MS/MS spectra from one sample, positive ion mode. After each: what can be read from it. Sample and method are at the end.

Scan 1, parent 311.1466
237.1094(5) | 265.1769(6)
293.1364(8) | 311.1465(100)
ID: Ion formula C14H24NaO6+; adduct and structure open. Retention time: 2.6 min.
Peaks: m/z 237.1094 C11H18NaO4+ (C3H6O2 lost); m/z 293.1364 C14H22NaO5+ (H2O lost); m/z 311.1465 precursor

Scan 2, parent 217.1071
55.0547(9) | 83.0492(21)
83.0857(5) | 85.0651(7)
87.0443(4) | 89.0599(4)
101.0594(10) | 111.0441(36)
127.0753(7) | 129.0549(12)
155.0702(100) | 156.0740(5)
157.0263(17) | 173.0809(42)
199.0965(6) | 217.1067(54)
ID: Ion formula C10H17O5+; adduct and structure open. Retention time: 2.7 min.
Peaks: m/z 55.0547 C4H7+; m/z 83.0492 C5H7O+; m/z 83.0857 C6H11+; m/z 85.0651 C5H9O+; m/z 87.0443 C4H7O2+; m/z 101.0594 C5H9O2+; m/z 111.0441 C6H7O2+; m/z 127.0753 C7H11O2+ (C3H6O3 lost); m/z 129.0549 C6H9O3+ (C4H8O2 lost); m/z 155.0702 C8H11O3+ (C2H6O2 lost); m/z 173.0809 C8H13O4+ (C2H4O lost); m/z 199.0965 C10H15O4+ (H2O lost); m/z 217.1067 precursor

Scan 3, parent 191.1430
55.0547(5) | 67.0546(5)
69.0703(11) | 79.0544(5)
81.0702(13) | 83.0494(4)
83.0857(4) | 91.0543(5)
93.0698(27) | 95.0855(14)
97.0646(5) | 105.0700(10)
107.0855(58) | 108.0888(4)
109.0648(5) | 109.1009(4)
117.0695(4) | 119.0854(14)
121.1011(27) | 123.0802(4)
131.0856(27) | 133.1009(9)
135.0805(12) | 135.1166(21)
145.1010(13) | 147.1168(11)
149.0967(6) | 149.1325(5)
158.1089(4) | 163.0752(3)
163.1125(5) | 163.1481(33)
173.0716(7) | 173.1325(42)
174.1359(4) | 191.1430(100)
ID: Level 3: related to the [M+H-2H2O]+ ion of Dihydrojasmonic Acid, CCCCCC1C(=O)CCC1CC(=O)O, with +CH2 (+14.0157 Da). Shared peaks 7, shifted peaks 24. Ion formula C13H19O+. Reads as one more CH2 (methylated form or homolog). Treat the relationship as a lead only. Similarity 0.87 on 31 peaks. Retention time: 2.9 min.
Peaks: m/z 55.0547 C4H7+; m/z 67.0546 C5H7+; m/z 69.0703 C5H9+; m/z 79.0544 C6H7+; m/z 81.0702 C6H9+; m/z 83.0494 C5H7O+; m/z 83.0857 C6H11+; m/z 91.0543 C7H7+; m/z 93.0698 C7H9+ (C6H10O lost); m/z 95.0855 C7H11+ (C6H8O lost); m/z 97.0646 C6H9O+ (C7H10 lost); m/z 105.0700 C8H9+ (C5H10O lost); m/z 107.0855 C8H11+ (C5H8O lost); m/z 109.0648 C7H9O+ (C6H10 lost); m/z 109.1009 C8H13+ (C5H6O lost); m/z 117.0695 C9H9+ (C4H10O lost); m/z 119.0854 C9H11+ (C4H8O lost); m/z 121.1011 C9H13+ (C4H6O lost); m/z 123.0802 C8H11O+ (C5H8 lost); m/z 131.0856 C10H11+ (C3H8O lost); m/z 133.1009 C10H13+ (C3H6O lost); m/z 135.0805 C9H11O+ (C4H8 lost); m/z 135.1166 C10H15+ (C3H4O lost); m/z 145.1010 C11H13+ (C2H6O lost); m/z 147.1168 C11H15+ (C2H4O lost); m/z 149.0967 C10H13O+ (C3H6 lost); m/z 149.1325 C11H17+ (C2H2O lost); m/z 163.1125 C11H15O+ (C2H4 lost); m/z 163.1481 C12H19+ (CO lost); m/z 173.1325 C13H17+ (H2O lost); m/z 191.1430 precursor

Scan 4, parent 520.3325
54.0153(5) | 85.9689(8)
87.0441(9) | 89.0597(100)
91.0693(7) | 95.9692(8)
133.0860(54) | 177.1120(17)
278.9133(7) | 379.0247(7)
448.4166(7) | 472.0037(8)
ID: undecaethylene glycol, OCCOCCOCCOCCOCCOCCOCCOCCOCCOCCOCCO; C22H46O12, [M+NH4]+. No standard was run. Retention time: 2.9 min.
Peaks: m/z 87.0441 C4H7O2+; m/z 89.0597 C4H9O2+ (*CCOCCO); m/z 133.0860 C6H13O3+ (*CCOCCOCCO); m/z 177.1120 C8H17O4+ (*CCOCCOCCOCCO)
Ranked candidates for C22H46O12 [M+NH4]+: undecaethylene glycol, OCCOCCOCCOCCOCCOCCOCCOCCOCCOCCOCCO: 0.93; other: 0.07

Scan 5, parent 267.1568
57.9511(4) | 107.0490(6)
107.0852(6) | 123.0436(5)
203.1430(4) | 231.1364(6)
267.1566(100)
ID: C13H24NaO4+; most likely C13H24O4 as [M+Na]+. No structure assigned. This ion alone may not settle the call. Retention time: 3.1 min.
Peaks: m/z 107.0490 C7H7O+; m/z 107.0852 C8H11+; m/z 123.0436 C7H7O2+; m/z 267.1566 precursor

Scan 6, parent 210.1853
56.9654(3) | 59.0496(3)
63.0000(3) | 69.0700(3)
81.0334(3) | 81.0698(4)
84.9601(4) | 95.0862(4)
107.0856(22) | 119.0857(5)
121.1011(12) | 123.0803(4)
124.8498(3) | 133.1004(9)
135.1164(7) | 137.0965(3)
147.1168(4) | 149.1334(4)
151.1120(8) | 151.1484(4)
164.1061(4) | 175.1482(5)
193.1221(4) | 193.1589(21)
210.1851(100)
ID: Ion formula C13H24NO+; adduct and structure open. Retention time: 3.1 min.
Peaks: m/z 59.0496 C3H7O+; m/z 69.0700 C5H9+; m/z 81.0334 C5H5O+; m/z 81.0698 C6H9+; m/z 95.0862 C7H11+; m/z 107.0856 C8H11+; m/z 121.1011 C9H13+ (C4H11NO lost); m/z 123.0803 C8H11O+ (C5H13N lost); m/z 133.1004 C10H13+ (C3H11NO lost); m/z 135.1164 C10H15+ (C3H9NO lost); m/z 137.0965 C9H13O+ (C4H11N lost); m/z 147.1168 C11H15+ (C2H9NO lost); m/z 149.1334 C11H17+ (C2H7NO lost); m/z 151.1120 C10H15O+ (C3H9N lost); m/z 151.1484 C11H19+ (C2H5NO lost); m/z 175.1482 C13H19+ (H2O + NH3 lost); m/z 193.1589 C13H21O+ (NH3 lost); m/z 210.1851 precursor

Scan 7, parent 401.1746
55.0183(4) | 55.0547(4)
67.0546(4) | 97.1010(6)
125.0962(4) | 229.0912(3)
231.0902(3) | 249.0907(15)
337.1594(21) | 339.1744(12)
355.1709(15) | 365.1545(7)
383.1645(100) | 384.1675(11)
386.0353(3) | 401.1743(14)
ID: Precursor ion composition C26H25O4+; no structure assigned. Retention time: 3.2 min.
Peaks: m/z 55.0547 C4H7+; m/z 97.1010 C7H13+; m/z 249.0907 C17H13O2+; m/z 337.1594 C25H21O+ (CH2O2 + H2O lost); m/z 339.1744 C25H23O+ (CH2O3 lost); m/z 365.1545 C26H21O2+ (2 H2O lost); m/z 383.1645 C26H23O3+ (H2O lost); m/z 401.1743 precursor

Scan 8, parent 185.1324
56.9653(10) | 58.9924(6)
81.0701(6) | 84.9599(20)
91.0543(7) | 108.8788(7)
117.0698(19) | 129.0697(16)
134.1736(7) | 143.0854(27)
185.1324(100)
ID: Ion formula C14H17+; adduct and structure open. Retention time: 3.9 min.
Peaks: m/z 81.0701 C6H9+; m/z 91.0543 C7H7+ (C7H10 lost); m/z 117.0698 C9H9+ (C5H8 lost); m/z 129.0697 C10H9+ (C4H8 lost); m/z 143.0854 C11H11+ (C3H6 lost); m/z 185.1324 precursor

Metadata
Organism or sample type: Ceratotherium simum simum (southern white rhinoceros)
Mass spectrometer: Q Exactive
Material: feces
Sex: female
Health: healthy
Extract: methanol-water (1:1)
Setting: zoo
Latitude and longitude as deposited: 32.88 N, 117.23 W
Method: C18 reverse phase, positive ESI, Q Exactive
Data set: SD Zoo - Rhino fecal samples 2019
